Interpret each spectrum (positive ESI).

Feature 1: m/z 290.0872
59.050 ... 15 C3H7O+; 61.029 ... 4 C2H5O2+; 68.998 ... 4 C3HO2+; 69.034 ... 5 C4H5O+; 81.034 ... 4
84.045 ... 66 C4H6NO+; 85.029 ... 6 C4H5O2+; 85.048 ... 4; 86.061 ... 12 C4H8NO+; 90.056 ... 6 C3H8NO2+
97.029 ... 6 C5H5O2+; 98.061 ... 10 C5H8NO+; 100.076 ... 4; 101.060 ... 7 C5H9O2+; 107.050 ... 4 C7H7O+
108.045 ... 15 C6H6NO+; 109.029 ... 7 C6H5O2+; 115.039 ... 4; 126.055 ... 100 C6H8NO2+; 127.039 ... 5 C6H7O3+
127.059 ... 11; 129.019 ... 5 C5H5O4+; 129.055 ... 33 C6H9O3+; 161.092 ... 8; 168.066 ... 23 C8H10NO3+
244.118 ... 4; 272.077 ... 4; 290.088 ... 12 C11H16NO8+ precursor
Interpretation: Ion formula probably C11H16NO8+. Retention time: 4.5 min.

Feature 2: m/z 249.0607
69.034 ... 69 C4H5O+; 72.082 ... 28; 81.034 ... 30 C5H5O+; 84.081 ... 14; 85.029 ... 100 C4H5O2+
87.008 ... 27 C3H3O3+; 87.045 ... 12 C4H7O2+; 97.029 ... 61 C5H5O2+; 98.097 ... 16; 99.045 ... 25 C5H7O2+
105.019 ... 23 C3H5O4+; 107.050 ... 40 C7H7O+; 109.029 ... 13 C6H5O2+; 114.056 ... 15; 122.060 ... 5
127.039 ... 87 C6H7O3+; 128.043 ... 5; 137.060 ... 11 C8H9O2+; 144.102 ... 20; 145.050 ... 22 C6H9O4+
176.071 ... 5; 186.091 ... 10; 189.066 ... 11; 190.087 ... 9; 204.065 ... 19
204.102 ... 17; 232.060 ... 15; 232.098 ... 13
Interpretation: Formula C9H12O8 ([M+H]+), rings plus double bonds: 4. No structure assigned. Retention time: 4.4 min.

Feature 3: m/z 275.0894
69.071 ... 7 C5H9+; 70.066 ... 9; 81.034 ... 7 C5H5O+; 83.050 ... 8 C5H7O+; 84.081 ... 9
86.060 ... 6; 86.097 ... 7; 87.044 ... 6 C4H7O2+; 88.040 ... 6; 98.061 ... 6
98.097 ... 5; 99.045 ... 5 C5H7O2+; 100.076 ... 43; 107.050 ... 18 C7H7O+; 113.060 ... 6 C6H9O2+
121.065 ... 9 C8H9O+; 128.071 ... 7; 130.086 ... 6; 137.060 ... 6 C8H9O2+; 138.055 ... 21
146.082 ... 8; 182.082 ... 7; 188.093 ... 15; 214.098 ... 7; 230.139 ... 8
235.058 ... 100 C10H12NaO5+ loss of C3H4; 258.090 ... 6; 258.133 ... 14
Interpretation: Ion formula C13H16NaO5+; adduct and structure open. This ion alone may not settle the call. Retention time: 4.3 min.

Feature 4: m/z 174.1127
70.066 ... 58 C4H8N+; 81.034 ... 12 C5H5O+ loss of C3H11NO2; 84.045 ... 15 C4H6NO+ loss of C4H10O2; 84.081 ... 25 C5H10N+ loss of C3H6O3; 85.029 ... 17 C4H5O2+ loss of C4H11NO
86.061 ... 50 C4H8NO+ loss of C4H8O2; 87.045 ... 35 C4H7O2+ loss of C4H9NO; 88.076 ... 16 C4H10NO+ loss of C4H6O2; 91.055 ... 20 C7H7+ loss of CH9NO3; 98.985 ... 69
100.076 ... 100 C5H10NO+ loss of C3H6O2; 110.061 ... 16 C6H8NO+ loss of C2H8O2; 110.097 ... 11 C7H12N+ loss of CH2O2 + H2O; 111.044 ... 11 C6H7O2+ loss of C2H9NO; 112.076 ... 41 C6H10NO+ loss of C2H6O2
116.071 ... 18 C5H10NO2+ loss of C3H6O; 128.071 ... 24 C6H10NO2+ loss of C2H6O; 130.086 ... 12 C6H12NO2+ loss of C2H4O; 132.081 ... 18; 138.091 ... 11 C8H12NO+ loss of 2 H2O
144.081 ... 33; 146.060 ... 11; 146.081 ... 11 C6H12NO3+ loss of C2H4; 147.045 ... 21; 147.081 ... 14
156.066 ... 14; 156.102 ... 23 C8H14NO2+ loss of H2O; 174.113 ... 44 C8H16NO3+ precursor
Interpretation: Ion formula C8H16NO3+; adduct and structure open. Retention time: 4.5 min.

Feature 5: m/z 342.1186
69.034 ... 15 C4H5O+; 70.066 ... 41 C4H8N+; 85.029 ... 67 C4H5O2+; 93.071 ... 9 C7H9+; 97.029 ... 11 C5H5O2+
121.065 ... 100 C8H9O+; 127.039 ... 26 C6H7O3+; 138.092 ... 36 C8H12NO+; 140.071 ... 11 C7H10NO2+; 141.019 ... 11 C6H5O4+
145.050 ... 28 C6H9O4+; 145.061 ... 9; 154.087 ... 27 C8H12NO2+; 163.061 ... 55 C6H11O5+; 165.079 ... 21 C9H11NO2+•
166.087 ... 14 C9H12NO2+; 181.050 ... 22 C9H9O4+; 182.081 ... 49 C9H12NO3+; 183.088 ... 12; 184.097 ... 55 C9H14NO3+
212.092 ... 13 C10H14NO4+; 226.108 ... 88 C11H16NO4+; 227.111 ... 15; 324.107 ... 10; 324.145 ... 40
325.117 ... 9; 325.143 ... 9; 342.119 ... 62 C15H20NO8+ precursor
Interpretation: Likely formula C15H19NO8 ([M+H]+, ion C15H20NO8+). Retention time: 4.3 min.

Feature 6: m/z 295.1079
70.066 ... 2 C4H8N+; 81.034 ... 2 C5H5O+; 84.082 ... 4; 88.076 ... 7; 107.050 ... 2 C7H7O+
122.060 ... 1 C7H8NO+; 124.039 ... 3 C6H6NO2+; 125.047 ... 2; 130.066 ... 3 C9H8N+; 137.060 ... 4 C8H9O2+
138.056 ... 2 C7H8NO2+; 142.066 ... 9 C10H8N+; 143.074 ... 18 C10H9N+•; 144.081 ... 3 C10H10N+; 146.060 ... 13 C9H8NO+
184.020 ... 10; 232.111 ... 1; 235.145 ... 2; 240.083 ... 3; 249.102 ... 2
250.108 ... 2; 265.097 ... 7 C16H13N2O2+ loss of CH2O; 266.105 ... 4; 267.113 ... 28 C16H15N2O2+ loss of CO; 268.117 ... 6
277.098 ... 2 C17H13N2O2+ loss of H2O; 278.102 ... 3; 295.108 ... 100 C17H15N2O3+ precursor
Interpretation: Likely formula C17H14N2O3 ([M+H]+, ion C17H15N2O3+). Retention time: 4.4 min.

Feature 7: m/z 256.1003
56.050 ... 8 C3H6N+; 61.011 ... 2; 70.066 ... 4; 87.045 ... 2; 102.055 ... 6 C4H8NO2+
104.053 ... 31 C4H10NS+; 107.050 ... 100 C7H7O+; 108.053 ... 9; 124.076 ... 3; 125.060 ... 5 C7H9O2+
133.032 ... 29 C5H9O2S+; 137.060 ... 3; 138.092 ... 3; 140.071 ... 2; 150.059 ... 70 C5H12NO2S+
151.063 ... 5; 165.055 ... 4; 169.032 ... 18 C8H9O2S+ loss of C4H9NO; 170.035 ... 2; 183.066 ... 5
220.096 ... 2; 238.106 ... 4
Interpretation: Likely formula C12H17NO3S ([M+H]+, ion C12H18NO3S+). Class: Carboxylic acids and derivatives. Retention time: 4.5 min.
Possible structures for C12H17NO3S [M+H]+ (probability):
  CSCCC(NCc1ccccc1O)C(=O)O: 0.30
  CSCCC(NCc1ccc(O)cc1)C(=O)O: 0.04
  not listed: 0.66

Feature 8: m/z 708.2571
61.029 ... 6 C2H5O2+; 69.034 ... 22 C4H5O+; 73.029 ... 3; 81.034 ... 18 C5H5O+; 85.029 ... 83 C4H5O2+
87.045 ... 4; 91.040 ... 5 C3H7O3+; 97.029 ... 25 C5H5O2+; 99.045 ... 11 C5H7O2+; 109.029 ... 46 C6H5O2+
127.039 ... 67 C6H7O3+; 145.050 ... 38 C6H9O4+; 163.060 ... 49 C6H11O5+; 187.061 ... 100 C8H11O5+; 188.064 ... 5
205.071 ... 84 C8H13O6+; 206.074 ... 5; 247.081 ... 4; 325.113 ... 15; 331.103 ... 5 C14H19O9+
349.113 ... 20; 367.123 ... 11
Interpretation: Likely formula C26H42O21 ([M+NH4]+, ion C26H46NO21+). Class: Organooxygen compounds. Retention time: 4.4 min.

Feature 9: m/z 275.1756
69.071 ... 2; 70.066 ... 2; 73.029 ... 3; 84.045 ... 5 C4H6NO+; 88.040 ... 5 C3H6NO2+
98.061 ... 2; 124.100 ... 29; 126.055 ... 6 C6H8NO2+; 129.070 ... 2; 130.066 ... 3
132.081 ... 2; 138.055 ... 11 C7H8NO2+; 139.051 ... 3; 139.123 ... 100 C8H15N2+; 140.127 ... 8
143.071 ... 3; 144.066 ... 2; 144.081 ... 17 C10H10N+; 156.081 ... 11 C11H10N+; 168.081 ... 6
170.097 ... 2; 182.083 ... 4; 186.092 ... 2; 230.139 ... 3; 258.116 ... 5
275.176 ... 12 C16H23N2O2+ precursor
Interpretation: Ion formula C16H23N2O2+; adduct and structure open. This ion alone may not settle the call. Retention time: 4.5 min.

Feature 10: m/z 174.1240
60.056 ... 14; 61.012 ... 44; 69.034 ... 9 C4H5O+; 70.066 ... 42 C4H8N+; 73.065 ... 9 C4H9O+
84.045 ... 45 C4H6NO+ loss of C3H10N2O; 84.081 ... 21 C5H10N+ loss of C2H6N2O2; 85.029 ... 66 C4H5O2+ loss of C3H11N3; 86.097 ... 100 C5H12N+ loss of C2H4N2O2; 87.027 ... 10
87.045 ... 16 C4H7O2+ loss of C3H9N3; 87.100 ... 10; 88.022 ... 11; 98.985 ... 64; 101.035 ... 12 C3H5N2O2+ loss of C4H11N
102.055 ... 23 C4H8NO2+ loss of C3H8N2; 110.061 ... 13 C6H8NO+ loss of CH8N2O; 115.022 ... 12; 116.071 ... 11 C5H10NO2+ loss of C2H6N2; 128.071 ... 30 C6H10NO2+ loss of CH6N2
128.119 ... 31 C6H14N3+ loss of CH2O2; 130.087 ... 11 C6H12NO2+ loss of CH4N2; 132.102 ... 17 C6H14NO2+ loss of CH2N2; 146.082 ... 11; 156.102 ... 11
157.098 ... 9 C7H13N2O2+ loss of NH3; 158.027 ... 9; 174.125 ... 80 C7H16N3O2+ precursor
Interpretation: Likely formula C7H15N3O2 ([M+H]+, ion C7H16N3O2+). Retention time: 4.3 min.
Possible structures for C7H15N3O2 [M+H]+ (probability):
  N-amidino-leucine, CC(C)CC(NC(=N)N)C(=O)O: 0.26
  N-amidino-isoleucine, CCC(C)C(NC(=N)N)C(=O)O: 0.09
  not listed: 0.65

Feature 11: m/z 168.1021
67.055 ... 4 C5H7+; 70.066 ... 6 C4H8N+ loss of C5H6O2; 81.034 ... 6 C5H5O+ loss of C4H9NO; 81.071 ... 9 C6H9+ loss of C3H5NO2; 94.066 ... 5 C6H8N+ loss of C3H6O2
95.050 ... 4 C6H7O+ loss of C3H7NO; 95.086 ... 4 C7H11+ loss of C2H3NO2; 99.045 ... 4 C5H7O2+ loss of C4H7N; 105.070 ... 3 C8H9+ loss of CH5NO2; 107.086 ... 5 C8H11+ loss of CH3NO2
108.081 ... 8 C7H10N+ loss of C2H4O2; 109.029 ... 5 C6H5O2+ loss of C3H9N; 109.065 ... 7 C7H9O+ loss of C2H5NO; 110.037 ... 3; 122.061 ... 4 C7H8NO+ loss of C2H6O
122.097 ... 55 C8H12N+ loss of CH2O2; 123.045 ... 4 C7H7O2+ loss of C2H7N; 123.081 ... 5 C8H11O+ loss of CH3NO; 123.100 ... 8; 123.117 ... 4
125.060 ... 6 C7H9O2+ loss of C2H5N; 127.040 ... 6; 137.024 ... 6; 150.056 ... 4; 150.092 ... 37 C9H12NO+ loss of H2O
151.087 ... 4; 151.095 ... 5; 168.102 ... 100 C9H14NO2+ precursor
Interpretation: Ion formula C9H14NO2+; adduct and structure open. Retention time: 4.4 min.

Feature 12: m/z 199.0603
70.066 ... 10; 72.045 ... 6; 74.097 ... 55; 82.066 ... 4; 83.086 ... 5 C6H11+
84.082 ... 4; 86.061 ... 4; 95.050 ... 23 C6H7O+; 99.045 ... 9 C5H7O2+; 100.076 ... 19
112.076 ... 6; 121.077 ... 6; 123.045 ... 16 C7H7O2+ loss of C2H4O3; 125.024 ... 7 C6H5O3+ loss of C3H6O2; 126.092 ... 9
136.076 ... 11; 137.060 ... 18 C8H9O2+ loss of CH2O3; 140.047 ... 100 C7H8O3+•; 141.050 ... 9; 154.087 ... 31
155.071 ... 22 C8H11O3+ loss of CO2; 163.087 ... 10; 164.071 ... 8; 172.076 ... 4; 181.050 ... 6 C9H9O4+ loss of H2O
181.097 ... 7; 182.046 ... 7; 182.082 ... 23
Interpretation: Likely formula C9H10O5 ([M+H]+, ion C9H11O5+). Retention time: 4.4 min.
Possible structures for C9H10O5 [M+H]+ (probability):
  Syringic acid, COc1cc(C(=O)O)cc(OC)c1O: 0.14
  3-Hydroxy-4,5-dimethoxybenzoic acid, COc1cc(C(=O)O)cc(O)c1OC: 0.08
  not listed: 0.78

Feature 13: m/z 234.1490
57.071 ... 4 C4H9+; 70.066 ... 56 C4H8N+; 73.029 ... 6 C3H5O2+; 81.034 ... 13 C5H5O+; 107.050 ... 100 C7H7O+
108.053 ... 7; 120.081 ... 4 C8H10N+; 121.065 ... 5 C8H9O+; 128.107 ... 46 C7H14NO+; 129.070 ... 10 C10H9+
129.102 ... 14; 129.111 ... 4; 143.049 ... 4; 149.060 ... 4; 157.065 ... 11 C11H9O+ loss of C3H11NO
163.075 ... 4; 167.070 ... 5; 175.075 ... 13 C11H11O2+ loss of C3H9N; 176.107 ... 7 C11H14NO+ loss of C3H6O; 177.055 ... 6
179.107 ... 5 C11H15O2+ loss of C3H5N; 188.092 ... 4; 189.090 ... 15; 191.070 ... 5; 216.066 ... 4
217.086 ... 5; 217.099 ... 5; 234.148 ... 17 C14H20NO2+ precursor
Interpretation: Ion formula C14H20NO2+; adduct and structure open. Retention time: 4.6 min.

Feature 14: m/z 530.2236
70.066 ... 4; 84.081 ... 5; 85.029 ... 8 C4H5O2+; 86.097 ... 2; 97.029 ... 2
129.103 ... 5; 137.060 ... 94 C8H9O2+; 138.063 ... 8; 146.061 ... 2; 151.075 ... 2
163.075 ... 2; 167.071 ... 100 C9H11O3+; 168.074 ... 8; 211.076 ... 5 C14H11O2+; 229.097 ... 5
230.101 ... 5; 243.102 ... 6 C15H15O3+; 271.096 ... 7; 303.123 ... 24 C17H19O5+; 304.126 ... 4
315.123 ... 7; 333.135 ... 17 C18H21O6+; 334.136 ... 5; 347.095 ... 5; 350.143 ... 3
512.193 ... 5
Interpretation: Likely formula C24H32O12 ([M+NH4]+, ion C24H36NO12+). Retention time: 4.4 min.

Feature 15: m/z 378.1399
69.034 ... 5 C4H5O+; 70.066 ... 6; 84.082 ... 100; 85.029 ... 14 C4H5O2+; 95.050 ... 8 C6H7O+
97.029 ... 4 C5H5O2+; 107.050 ... 6 C7H7O+; 110.072 ... 7; 123.045 ... 10 C7H7O2+; 126.055 ... 6
127.040 ... 5 C6H7O3+; 132.081 ... 4; 140.047 ... 35 C7H8O3+•; 144.102 ... 20; 155.071 ... 17 C8H11O3+
159.092 ... 4; 163.051 ... 5; 180.087 ... 6 C6H14NO5+; 181.050 ... 5 C9H9O4+; 199.061 ... 44 C9H11O5+
200.064 ... 6; 205.097 ... 13; 264.146 ... 4 C11H22NO6+; 288.144 ... 7; 303.098 ... 8
343.102 ... 4; 360.164 ... 6; 362.146 ... 22
Interpretation: Ion formula C15H24NO10+; adduct and structure open. Retention time: 4.3 min.

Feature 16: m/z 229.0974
70.066 ... 18 C4H8N+; 72.082 ... 31; 81.034 ... 7 C5H5O+; 84.045 ... 33 C4H6NO+; 86.061 ... 5 C4H8NO+
86.097 ... 6; 98.061 ... 7 C5H8NO+; 116.071 ... 6; 118.087 ... 17; 125.060 ... 7 C7H9O2+
127.039 ... 11; 128.071 ... 4; 129.070 ... 8 C10H9+; 144.081 ... 6 C10H10N+ loss of C3H3NO2; 156.081 ... 80 C11H10N+ loss of C2H3NO2
157.085 ... 13; 168.081 ... 35 C12H10N+ loss of CH3NO2; 169.085 ... 5; 170.083 ... 4; 183.092 ... 60 C12H11N2+ loss of CH2O2
183.113 ... 25; 184.096 ... 12; 184.116 ... 5; 185.108 ... 6 C12H13N2+ loss of CO2; 194.082 ... 7
212.071 ... 5 C13H10NO2+ loss of NH3; 212.092 ... 11; 229.098 ... 100 C13H13N2O2+ precursor
Interpretation: Ion formula C13H13N2O2+; adduct and structure open. Retention time: 4.5 min.

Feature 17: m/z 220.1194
70.066 ... 4; 84.081 ... 2; 90.056 ... 5; 107.050 ... 3; 116.035 ... 2
124.076 ... 3; 136.062 ... 100 C5H6N5+ loss of C5H8O; 137.047 ... 2; 137.067 ... 6; 148.062 ... 3
161.060 ... 5; 175.074 ... 2; 184.097 ... 3; 185.084 ... 5 C10H9N4+ loss of H2O + NH3; 202.110 ... 12 C10H12N5+ loss of H2O
203.011 ... 4; 203.084 ... 7; 203.112 ... 2; 205.159 ... 3; 220.120 ... 32 C10H14N5O+ precursor
Interpretation: Zeatin, CC(=CCNc1nc[nH]c2ncnc1-2)CO or a close isomer (C10H13N5O, [M+H]+). Class: Imidazopyrimidines. Retention time: 4.4 min.
Possible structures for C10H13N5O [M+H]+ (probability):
  Zeatin, CC(=CCNc1nc[nH]c2ncnc1-2)CO: 0.12
  not listed: 0.88

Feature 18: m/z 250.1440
72.082 ... 15 C4H10N+; 73.085 ... 4; 84.081 ... 26 C5H10N+; 85.029 ... 3; 95.050 ... 3
98.097 ... 8 C6H12N+; 98.985 ... 54; 99.100 ... 6; 107.050 ... 100 C7H7O+; 108.053 ... 10
122.061 ... 3; 144.102 ... 84 C7H14NO2+; 145.065 ... 3; 145.106 ... 8; 149.023 ... 3
161.059 ... 4 C10H9O2+ loss of C4H11NO; 173.072 ... 5; 174.993 ... 3; 186.092 ... 4 C12H12NO+ loss of C2H8O2; 187.087 ... 4
191.070 ... 3; 203.071 ... 2; 204.102 ... 4 C12H14NO2+ loss of C2H6O; 206.082 ... 37 C11H12NO3+ loss of C3H8; 215.082 ... 8
232.095 ... 3; 233.092 ... 7; 250.144 ... 22 C14H20NO3+ precursor
Interpretation: Ion formula C14H20NO3+; adduct and structure open. Retention time: 4.5 min.

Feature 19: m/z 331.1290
69.034 ... 13 C4H5O+; 72.082 ... 16 C4H10N+; 81.034 ... 18 C5H5O+; 85.029 ... 23 C4H5O2+; 86.097 ... 44 C5H12N+
97.029 ... 15 C5H5O2+; 98.985 ... 41; 107.050 ... 25 C7H7O+; 127.039 ... 18 C6H7O3+; 130.066 ... 50 C9H8N+
146.061 ... 15 C9H8NO+; 156.081 ... 16 C11H10N+; 168.081 ... 20 C12H10N+; 170.061 ... 40 C11H8NO+; 173.045 ... 100 C7H9O5+
174.048 ... 13; 180.081 ... 20 C13H10N+; 182.060 ... 19 C12H8NO+; 183.091 ... 14 C12H11N2+; 184.076 ... 22 C12H10NO+
188.071 ... 16 C11H10NO2+; 208.077 ... 24 C14H10NO+; 228.089 ... 29; 230.082 ... 14 C13H12NO3+; 254.081 ... 38 C15H12NO3+ loss of C2H7NO2
258.113 ... 18 C15H16NO3+ loss of C2H3NO2; 271.108 ... 31 C15H15N2O3+ loss of C2H4O2; 331.130 ... 100 C17H19N2O5+ precursor
Interpretation: Ion formula probably C17H19N2O5+. This ion alone may not settle the call. Retention time: 4.6 min.

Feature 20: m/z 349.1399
69.034 ... 8 C4H5O+; 85.029 ... 24 C4H5O2+; 97.029 ... 6 C5H5O2+; 118.066 ... 14 C8H8N+; 127.039 ... 8 C6H7O3+
130.066 ... 33 C9H8N+; 132.081 ... 13 C9H10N+; 144.081 ... 46 C10H10N+; 146.060 ... 63 C9H8NO+; 156.081 ... 43 C11H10N+
168.081 ... 18 C12H10N+; 170.060 ... 17 C11H8NO+; 183.092 ... 13 C12H11N2+; 184.076 ... 8 C12H10NO+; 187.061 ... 8 C8H11O5+
188.071 ... 51 C11H10NO2+; 202.087 ... 12 C12H12NO2+; 218.066 ... 9 C8H12NO6+; 229.098 ... 55 C13H13N2O2+; 230.082 ... 9 C13H12NO3+
230.102 ... 7; 258.113 ... 15 C15H16NO3+ loss of C2H5NO3; 271.108 ... 7 C15H15N2O3+ loss of C2H6O3; 276.124 ... 20 C15H18NO4+ loss of C2H3NO2; 331.130 ... 24 C17H19N2O5+ loss of H2O
332.112 ... 37; 333.117 ... 9; 349.141 ... 100 C17H21N2O6+ precursor
Interpretation: Likely formula C17H20N2O6 ([M+H]+, ion C17H21N2O6+). Retention time: 4.4 min.

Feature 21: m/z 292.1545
74.024 ... 4 C2H4NO2+; 95.086 ... 2; 107.050 ... 95 C7H7O+; 108.053 ... 8; 116.071 ... 7 C5H10NO2+
122.097 ... 12 C8H12N+; 126.055 ... 2; 140.107 ... 9 C8H14NO+; 149.024 ... 5 C8H5O3+; 168.102 ... 20 C9H14NO2+
169.105 ... 3; 186.113 ... 100 C9H16NO3+; 187.116 ... 9; 292.155 ... 67 C16H22NO4+ precursor
Interpretation: Ion formula C16H22NO4+; adduct and structure open. Retention time: 4.4 min.

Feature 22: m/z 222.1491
58.066 ... 3; 81.034 ... 3; 85.029 ... 3; 91.055 ... 6 C7H7+; 93.070 ... 4
107.050 ... 3; 108.045 ... 3; 119.050 ... 4; 120.081 ... 3; 121.065 ... 100 C8H9O+
122.069 ... 12; 135.045 ... 3; 137.046 ... 3; 138.049 ... 3; 149.024 ... 5
149.060 ... 2; 164.107 ... 70 C10H14NO+ loss of C3H6O; 165.111 ... 13; 176.070 ... 3; 178.123 ... 3
204.066 ... 3; 205.100 ... 4; 205.135 ... 5; 222.147 ... 9 C13H20NO2+ precursor
Interpretation: Ion formula C13H20NO2+; adduct and structure open. Class: Phenols. Retention time: 4.5 min.

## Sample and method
Sample origin: Cyrtopodium glutiniferum
Mass spectrometer: Q Exactive Plus
Preparation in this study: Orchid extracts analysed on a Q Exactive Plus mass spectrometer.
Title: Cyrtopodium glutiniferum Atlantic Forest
